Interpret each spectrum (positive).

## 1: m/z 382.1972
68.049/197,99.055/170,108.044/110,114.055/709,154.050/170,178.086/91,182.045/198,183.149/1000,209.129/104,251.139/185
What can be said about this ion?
Best formula C18H27N3O6 as [M+H]+; not identified further. It comes off at 369 s.
Peak formulas, by exact mass: m/z 68.049 C4H6N+; m/z 99.055 C4H7N2O+; m/z 108.044 C6H6NO+; m/z 114.055 C5H8NO2+; m/z 154.050 C7H8NO3+; m/z 178.086 C10H12NO2+; m/z 182.045 C8H8NO4+; m/z 183.149 C10H19N2O+; m/z 209.129 C11H17N2O2+; m/z 251.139 C13H19N2O3+

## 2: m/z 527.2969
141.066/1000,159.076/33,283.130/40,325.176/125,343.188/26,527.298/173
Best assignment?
Unknown. It comes off at 375 s.

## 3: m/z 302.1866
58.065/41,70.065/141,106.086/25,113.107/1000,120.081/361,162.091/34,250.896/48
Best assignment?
Ion C17H24N3O2+, likely [M+H]+ of C17H23N3O2; structure open. Estimated probability 0.71. It comes off at 375 s.
Peak formulas, by exact mass: m/z 58.065 C3H8N+; m/z 70.065 C4H8N+; m/z 113.107 C6H13N2+; m/z 120.081 C8H10N+

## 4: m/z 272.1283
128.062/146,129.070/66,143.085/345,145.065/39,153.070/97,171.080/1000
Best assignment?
The ion is C16H18NO3+. Estimated probability 1.00. It comes off at 386 s.
Peak formulas, by exact mass: m/z 128.062 C10H8+•; m/z 129.070 C10H9+; m/z 143.085 C11H11+; m/z 153.070 C12H9+; m/z 171.080 C12H11O+

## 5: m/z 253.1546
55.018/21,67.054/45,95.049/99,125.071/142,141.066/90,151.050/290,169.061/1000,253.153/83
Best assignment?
Ion C13H21N2O3+, likely [M+H]+ of C13H20N2O3; structure open. Estimated probability 0.88. It comes off at 388 s.
Peak formulas, by exact mass: m/z 67.054 C5H7+; m/z 95.049 C6H7O+; m/z 125.071 C6H9N2O+; m/z 141.066 C6H9N2O2+; m/z 151.050 C7H7N2O2+; m/z 169.061 C7H9N2O3+ (C6H12 lost); m/z 253.153 C13H21N2O3+ precursor

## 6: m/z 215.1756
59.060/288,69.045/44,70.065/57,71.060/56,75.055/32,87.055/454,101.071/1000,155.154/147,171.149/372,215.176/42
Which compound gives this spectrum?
Tentative composition C11H23N2O2+. Estimated probability 0.84. It comes off at 394 s.
Peak formulas, by exact mass: m/z 59.060 C2H7N2+; m/z 69.045 C3H5N2+; m/z 70.065 C4H8N+; m/z 71.060 C3H7N2+; m/z 87.055 C3H7N2O+; m/z 101.071 C4H9N2O+; m/z 155.154 C9H19N2+ (C2H4O2 lost); m/z 171.149 C9H19N2O+ (C2H4O lost); m/z 215.176 C11H23N2O2+ precursor

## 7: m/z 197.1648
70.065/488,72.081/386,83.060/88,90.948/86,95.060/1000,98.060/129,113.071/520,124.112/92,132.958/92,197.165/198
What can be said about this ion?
The ion is C11H21N2O+. Estimated probability 0.98. It comes off at 398 s.
Peak formulas, by exact mass: m/z 70.065 C4H8N+; m/z 72.081 C4H10N+; m/z 83.060 C4H7N2+; m/z 95.060 C5H7N2+; m/z 98.060 C5H8NO+ (C6H13N lost); m/z 113.071 C5H9N2O+ (C6H12 lost); m/z 124.112 C8H14N+ (C3H7NO lost); m/z 197.165 C11H21N2O+ precursor

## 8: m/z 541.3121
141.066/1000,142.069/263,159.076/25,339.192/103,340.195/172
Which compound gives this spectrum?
No annotation. It comes off at 410 s.

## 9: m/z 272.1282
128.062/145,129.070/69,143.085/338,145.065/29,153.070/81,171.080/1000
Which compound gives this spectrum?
The ion is C16H18NO3+. Estimated probability 1.00. It comes off at 414 s.
Peak formulas, by exact mass: m/z 128.062 C10H8+•; m/z 129.070 C10H9+; m/z 143.085 C11H11+; m/z 153.070 C12H9+; m/z 171.080 C12H11O+

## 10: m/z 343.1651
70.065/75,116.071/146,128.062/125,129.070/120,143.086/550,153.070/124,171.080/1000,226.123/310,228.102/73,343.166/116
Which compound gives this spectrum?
Ion C19H23N2O4+, likely [M+H]+ of C19H22N2O4; structure open. Estimated probability 0.75. It comes off at 414 s.
Peak formulas, by exact mass: m/z 70.065 C4H8N+; m/z 116.071 C5H10NO2+; m/z 128.062 C10H8+•; m/z 129.070 C10H9+; m/z 143.086 C11H11+; m/z 153.070 C12H9+; m/z 171.080 C12H11O+; m/z 226.123 C15H16NO+; m/z 228.102 C14H14NO2+; m/z 343.166 C19H23N2O4+ precursor

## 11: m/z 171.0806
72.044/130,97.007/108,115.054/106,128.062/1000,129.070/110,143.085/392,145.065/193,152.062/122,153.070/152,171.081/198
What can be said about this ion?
The ion is C12H11O+. Estimated probability 1.00. It comes off at 416 s.
Peak formulas, by exact mass: m/z 115.054 C9H7+ (C3H4O lost); m/z 128.062 C10H8+•; m/z 129.070 C10H9+ (C2H2O lost); m/z 143.085 C11H11+ (CO lost); m/z 145.065 C10H9O+ (C2H2 lost); m/z 152.062 C12H8+•; m/z 153.070 C12H9+ (H2O lost); m/z 171.081 C12H11O+ precursor

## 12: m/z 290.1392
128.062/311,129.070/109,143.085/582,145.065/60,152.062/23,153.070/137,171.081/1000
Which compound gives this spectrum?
The ion is C16H20NO4+. Estimated probability 1.00. It comes off at 416 s.
Peak formulas, by exact mass: m/z 128.062 C10H8+•; m/z 129.070 C10H9+; m/z 143.085 C11H11+; m/z 145.065 C10H9O+; m/z 153.070 C12H9+; m/z 171.081 C12H11O+

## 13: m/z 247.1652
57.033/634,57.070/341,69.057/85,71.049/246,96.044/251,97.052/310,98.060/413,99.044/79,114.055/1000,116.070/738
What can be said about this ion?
The ion is C11H23N2O4+. Estimated probability 0.99. It comes off at 416 s.
Peak formulas, by exact mass: m/z 57.033 C3H5O+; m/z 57.070 C4H9+; m/z 71.049 C4H7O+; m/z 96.044 C5H6NO+; m/z 98.060 C5H8NO+; m/z 99.044 C5H7O2+; m/z 114.055 C5H8NO2+; m/z 116.070 C5H10NO2+

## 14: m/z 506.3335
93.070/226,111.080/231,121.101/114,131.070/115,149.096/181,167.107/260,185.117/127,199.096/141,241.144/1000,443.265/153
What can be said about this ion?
Ion C25H48NO9+, likely [M+NH4]+ of C25H44O9; structure open. Estimated probability 0.99. It comes off at 431 s.
Peak formulas, by exact mass: m/z 93.070 C7H9+; m/z 111.080 C7H11O+; m/z 121.101 C9H13+; m/z 131.070 C6H11O3+; m/z 149.096 C10H13O+; m/z 167.107 C10H15O2+; m/z 185.117 C10H17O3+; m/z 199.096 C10H15O4+; m/z 241.144 C13H21O4+; m/z 443.265 C23H39O8+ (C2H9NO lost)

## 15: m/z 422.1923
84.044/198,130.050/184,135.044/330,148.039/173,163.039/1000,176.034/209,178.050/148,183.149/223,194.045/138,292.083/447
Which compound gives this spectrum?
The ion is C20H28N3O7+. Estimated probability 0.93. It comes off at 434 s.
Peak formulas, by exact mass: m/z 84.044 C4H6NO+; m/z 130.050 C5H8NO3+; m/z 135.044 C8H7O2+; m/z 148.039 C8H6NO2+; m/z 163.039 C9H7O3+; m/z 176.034 C9H6NO3+; m/z 178.050 C9H8NO3+; m/z 183.149 C10H19N2O+; m/z 194.045 C9H8NO4+

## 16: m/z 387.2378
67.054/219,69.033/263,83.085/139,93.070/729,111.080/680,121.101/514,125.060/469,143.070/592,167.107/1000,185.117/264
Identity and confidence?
Putatively 2-[5-[2-[2-[5-(2-hydroxypropyl)oxolan-2-yl]propanoyloxy]propyl]oxolan-2-yl]propanoic acid (C20H34O7, [M+H]+): CC(O)CC1CCC(C(C)C(=O)OC(C)CC2CCC(C(C)C(=O)O)O2)O1. It comes off at 456 s.
Peak formulas, by exact mass: m/z 67.054 C5H7+; m/z 69.033 C4H5O+; m/z 83.085 C6H11+; m/z 93.070 C7H9+; m/z 111.080 C7H11O+; m/z 121.101 C9H13+; m/z 125.060 C7H9O2+; m/z 143.070 C7H11O3+ (piece *C1CCC(C(C)C(=O)O)O1); m/z 167.107 C10H15O2+; m/z 185.117 C10H17O3+

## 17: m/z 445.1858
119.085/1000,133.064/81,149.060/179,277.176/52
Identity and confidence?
The ion is C24H29O8+. Estimated probability 0.93. It comes off at 458 s.
Peak formulas, by exact mass: m/z 119.085 C9H11+; m/z 133.064 C9H9O+; m/z 149.060 C9H9O2+

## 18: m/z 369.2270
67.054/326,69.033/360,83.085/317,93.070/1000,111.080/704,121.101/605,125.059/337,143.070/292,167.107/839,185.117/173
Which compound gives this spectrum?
The ion is C20H33O6+. Estimated probability 0.99. It comes off at 466 s.
Peak formulas, by exact mass: m/z 67.054 C5H7+; m/z 69.033 C4H5O+; m/z 83.085 C6H11+; m/z 93.070 C7H9+; m/z 111.080 C7H11O+; m/z 121.101 C9H13+; m/z 125.059 C7H9O2+; m/z 143.070 C7H11O3+; m/z 167.107 C10H15O2+; m/z 185.117 C10H17O3+

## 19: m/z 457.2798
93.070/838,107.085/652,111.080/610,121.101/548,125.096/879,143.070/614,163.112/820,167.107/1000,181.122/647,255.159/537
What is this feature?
Level 3: related to the [M+H]+ ion of Bonactin, CCC(O)CC1CCC(C(C)C(=O)OC(C)CC2CCC(C(C)C(=O)O)O2)O1, with +C3H4O (+56.0262 Da). (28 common, 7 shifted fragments) Ion C24H41O8+, neutral C24H40O8. The link is tentative. It comes off at 471 s.
Peak formulas, by exact mass: m/z 93.070 C7H9+; m/z 107.085 C8H11+; m/z 111.080 C7H11O+; m/z 121.101 C9H13+; m/z 125.096 C8H13O+; m/z 143.070 C7H11O3+; m/z 163.112 C11H15O+; m/z 167.107 C10H15O2+; m/z 181.122 C11H17O2+; m/z 255.159 C14H23O4+

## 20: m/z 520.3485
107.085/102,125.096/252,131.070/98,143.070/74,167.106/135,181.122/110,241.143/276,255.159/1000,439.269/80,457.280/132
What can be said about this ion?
Ion C26H50NO9+, likely [M+NH4]+ of C26H46O9; structure open. Estimated probability 0.99. It comes off at 471 s.
Peak formulas, by exact mass: m/z 107.085 C8H11+; m/z 125.096 C8H13O+; m/z 131.070 C6H11O3+; m/z 143.070 C7H11O3+; m/z 167.106 C10H15O2+; m/z 181.122 C11H17O2+; m/z 241.143 C13H21O4+; m/z 255.159 C14H23O4+; m/z 439.269 C24H39O7+ (C2H11NO2 lost); m/z 457.280 C24H41O8+ (C2H9NO lost)

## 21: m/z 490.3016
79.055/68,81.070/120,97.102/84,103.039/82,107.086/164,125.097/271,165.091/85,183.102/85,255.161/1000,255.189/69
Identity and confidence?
The ion is C24H44NO9+. Estimated probability 0.95. It comes off at 476 s.
Peak formulas, by exact mass: m/z 79.055 C6H7+; m/z 81.070 C6H9+; m/z 97.102 C7H13+; m/z 103.039 C4H7O3+; m/z 107.086 C8H11+; m/z 125.097 C8H13O+; m/z 165.091 C10H13O2+; m/z 183.102 C10H15O3+; m/z 255.161 C17H21NO+•

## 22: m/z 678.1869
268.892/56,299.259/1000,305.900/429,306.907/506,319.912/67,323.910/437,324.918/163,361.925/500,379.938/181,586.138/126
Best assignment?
No annotation. It comes off at 487 s.

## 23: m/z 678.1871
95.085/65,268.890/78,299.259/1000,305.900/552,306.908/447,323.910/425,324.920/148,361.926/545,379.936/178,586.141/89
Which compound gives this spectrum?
No annotation. It comes off at 491 s.

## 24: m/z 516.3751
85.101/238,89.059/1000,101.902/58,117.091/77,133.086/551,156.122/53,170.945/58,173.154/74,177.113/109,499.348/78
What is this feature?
Ion C24H54NO10+, likely [M+NH4]+ of C24H50O10; structure open. Estimated probability 0.97. It comes off at 492 s.
Ranked candidates for C24H50O10 [M+NH4]+: 0.47 CCCCCCOCCOCCOCCOCCOCCOCCOCCOCCOCCO; 0.03 CCC(C)CCOCCOCCOCCOCCOCCOCCOCCOCCOCCO (in silico); 0.50 none of these
Peak formulas, by exact mass: m/z 85.101 C6H13+; m/z 89.059 C4H9O2+; m/z 117.091 C6H13O2+; m/z 133.086 C6H13O3+; m/z 173.154 C10H21O2+; m/z 177.113 C8H17O4+; m/z 499.348 C24H51O10+ (NH3 lost)

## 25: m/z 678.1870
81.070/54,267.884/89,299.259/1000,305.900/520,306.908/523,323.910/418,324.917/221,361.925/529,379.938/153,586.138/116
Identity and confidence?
No annotation. It comes off at 494 s.

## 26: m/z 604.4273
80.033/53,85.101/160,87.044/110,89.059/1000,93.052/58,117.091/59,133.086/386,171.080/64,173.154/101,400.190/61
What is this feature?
Ion C28H62NO12+, likely [M+NH4]+ of C28H58O12; structure open. Estimated probability 0.96. It comes off at 496 s.
Ranked candidates for C28H58O12 [M+NH4]+: 0.49 CCCCCCOCCOCCOCCOCCOCCOCCOCCOCCOCCOCCOCCO; 0.04 CCC(C)CCOCCOCCOCCOCCOCCOCCOCCOCCOCCOCCOCCO (in silico); 0.47 none of these
Peak formulas, by exact mass: m/z 85.101 C6H13+; m/z 87.044 C4H7O2+; m/z 89.059 C4H9O2+; m/z 117.091 C6H13O2+; m/z 133.086 C6H13O3+; m/z 171.080 C12H11O+; m/z 173.154 C10H21O2+

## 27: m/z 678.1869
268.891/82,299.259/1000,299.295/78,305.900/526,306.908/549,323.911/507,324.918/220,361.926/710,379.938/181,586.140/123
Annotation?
Unknown. It comes off at 505 s.

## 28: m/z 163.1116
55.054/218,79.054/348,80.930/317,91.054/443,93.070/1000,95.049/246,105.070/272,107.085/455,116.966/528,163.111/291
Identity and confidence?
The ion is C11H15O+. Estimated probability 0.99. It comes off at 508 s.
Peak formulas, by exact mass: m/z 55.054 C4H7+; m/z 79.054 C6H7+ (C5H8O lost); m/z 91.054 C7H7+ (C4H8O lost); m/z 93.070 C7H9+ (C4H6O lost); m/z 95.049 C6H7O+ (C5H8 lost); m/z 105.070 C8H9+ (C3H6O lost); m/z 107.085 C8H11+ (C3H4O lost); m/z 163.111 C11H15O+ precursor

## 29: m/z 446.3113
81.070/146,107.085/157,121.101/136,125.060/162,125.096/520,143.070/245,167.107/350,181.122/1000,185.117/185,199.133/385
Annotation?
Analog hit: Bonactin | CCC(O)CC1CCC(C(C)C(=O)OC(C)CC2CCC(C(C)C(=O)O)O2)O1 | [M+NH4]+ | delta +28.0313 | +C2H4. (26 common, 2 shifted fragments) So [M+NH4]+ of C23H40O7. It comes off at 509 s.
Peak formulas, by exact mass: m/z 81.070 C6H9+; m/z 107.085 C8H11+; m/z 121.101 C9H13+; m/z 125.060 C7H9O2+; m/z 125.096 C8H13O+; m/z 143.070 C7H11O3+; m/z 167.107 C10H15O2+; m/z 181.122 C11H17O2+; m/z 185.117 C10H17O3+; m/z 199.133 C11H19O3+

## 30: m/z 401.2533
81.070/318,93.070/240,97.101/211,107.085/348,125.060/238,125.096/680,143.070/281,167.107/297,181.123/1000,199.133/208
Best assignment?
The ion is C21H37O7+. Estimated probability 1.00. It comes off at 509 s.
Peak formulas, by exact mass: m/z 81.070 C6H9+; m/z 93.070 C7H9+; m/z 97.101 C7H13+; m/z 107.085 C8H11+; m/z 125.060 C7H9O2+; m/z 125.096 C8H13O+; m/z 143.070 C7H11O3+; m/z 167.107 C10H15O2+; m/z 181.123 C11H17O2+; m/z 199.133 C11H19O3+

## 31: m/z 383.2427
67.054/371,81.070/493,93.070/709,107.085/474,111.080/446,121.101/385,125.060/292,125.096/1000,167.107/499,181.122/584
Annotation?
The ion is C21H35O6+. Estimated probability 1.00. It comes off at 510 s.
Peak formulas, by exact mass: m/z 67.054 C5H7+; m/z 81.070 C6H9+; m/z 93.070 C7H9+; m/z 107.085 C8H11+; m/z 111.080 C7H11O+; m/z 121.101 C9H13+; m/z 125.060 C7H9O2+; m/z 125.096 C8H13O+; m/z 167.107 C10H15O2+; m/z 181.122 C11H17O2+

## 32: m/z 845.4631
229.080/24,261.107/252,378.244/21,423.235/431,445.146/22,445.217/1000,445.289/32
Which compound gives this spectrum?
No annotation. It comes off at 510 s.

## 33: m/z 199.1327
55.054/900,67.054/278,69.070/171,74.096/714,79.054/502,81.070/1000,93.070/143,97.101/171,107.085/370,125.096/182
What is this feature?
The ion is C11H19O3+. Estimated probability 0.99. Co-elutes with scan 29, which gives this ion as a fragment: possibly formed in the source. It comes off at 510 s.
Peak formulas, by exact mass: m/z 55.054 C4H7+; m/z 67.054 C5H7+; m/z 69.070 C5H9+; m/z 79.054 C6H7+; m/z 81.070 C6H9+; m/z 93.070 C7H9+; m/z 97.101 C7H13+; m/z 107.085 C8H11+ (C3H8O3 lost); m/z 125.096 C8H13O+ (C3H6O2 lost)

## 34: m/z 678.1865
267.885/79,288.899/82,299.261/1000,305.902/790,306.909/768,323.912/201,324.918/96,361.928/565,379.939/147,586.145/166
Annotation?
No confident match or formula. It comes off at 513 s.

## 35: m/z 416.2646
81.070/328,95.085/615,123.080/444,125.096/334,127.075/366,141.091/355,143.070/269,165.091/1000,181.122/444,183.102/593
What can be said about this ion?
Tentative: 2-[5-[2-[2-[5-(2-oxopropyl)oxolan-2-yl]propanoyloxy]butyl]oxolan-2-yl]propanoic acid (C21H34O7, [M+NH4]+), CCC(CC1CCC(C(C)C(=O)O)O1)OC(=O)C(C)C1CCC(CC(C)=O)O1, or a close isomer. It comes off at 515 s.
Peak formulas, by exact mass: m/z 81.070 C6H9+; m/z 95.085 C7H11+; m/z 123.080 C8H11O+; m/z 125.096 C8H13O+; m/z 127.075 C7H11O2+; m/z 143.070 C7H11O3+; m/z 165.091 C10H13O2+; m/z 181.122 C11H17O2+; m/z 183.102 C10H15O3+

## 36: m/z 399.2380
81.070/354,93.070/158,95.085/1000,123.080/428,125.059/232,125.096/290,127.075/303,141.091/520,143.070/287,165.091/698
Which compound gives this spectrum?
Ion C21H35O7+, likely [M+H]+ of C21H34O7; structure open. Estimated probability 0.97. It comes off at 516 s.
Peak formulas, by exact mass: m/z 81.070 C6H9+; m/z 93.070 C7H9+; m/z 95.085 C7H11+; m/z 123.080 C8H11O+; m/z 125.059 C7H9O2+; m/z 125.096 C8H13O+; m/z 127.075 C7H11O2+; m/z 141.091 C8H13O2+; m/z 143.070 C7H11O3+; m/z 165.091 C10H13O2+

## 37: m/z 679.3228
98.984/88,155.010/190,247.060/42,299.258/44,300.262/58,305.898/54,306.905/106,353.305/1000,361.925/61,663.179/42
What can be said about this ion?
Unassigned. It comes off at 519 s.

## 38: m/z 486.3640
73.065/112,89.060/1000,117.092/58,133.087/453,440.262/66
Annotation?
Ion C23H52NO9+, likely [M+NH4]+ of C23H48O9; structure open. Estimated probability 0.98. It comes off at 532 s.
Ranked candidates for C23H48O9 [M+NH4]+: 0.51 CCCCCCCOCCOCCOCCOCCOCCOCCOCCOCCO; 0.07 CCC(C)CCCOCCOCCOCCOCCOCCOCCOCCOCCO; 0.42 none of these
Peak formulas, by exact mass: m/z 73.065 C4H9O+; m/z 89.060 C4H9O2+; m/z 117.092 C6H13O2+; m/z 133.087 C6H13O3+

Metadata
Sample origin: Amycolatopsis japonicum
Acquired on: Orbitrap ID-X
Preparation in this study: Agar plate cultures sampled spatially; non-targeted LC-MS/MS on Orbitrap ID-X.
Setting: agar plate
Study: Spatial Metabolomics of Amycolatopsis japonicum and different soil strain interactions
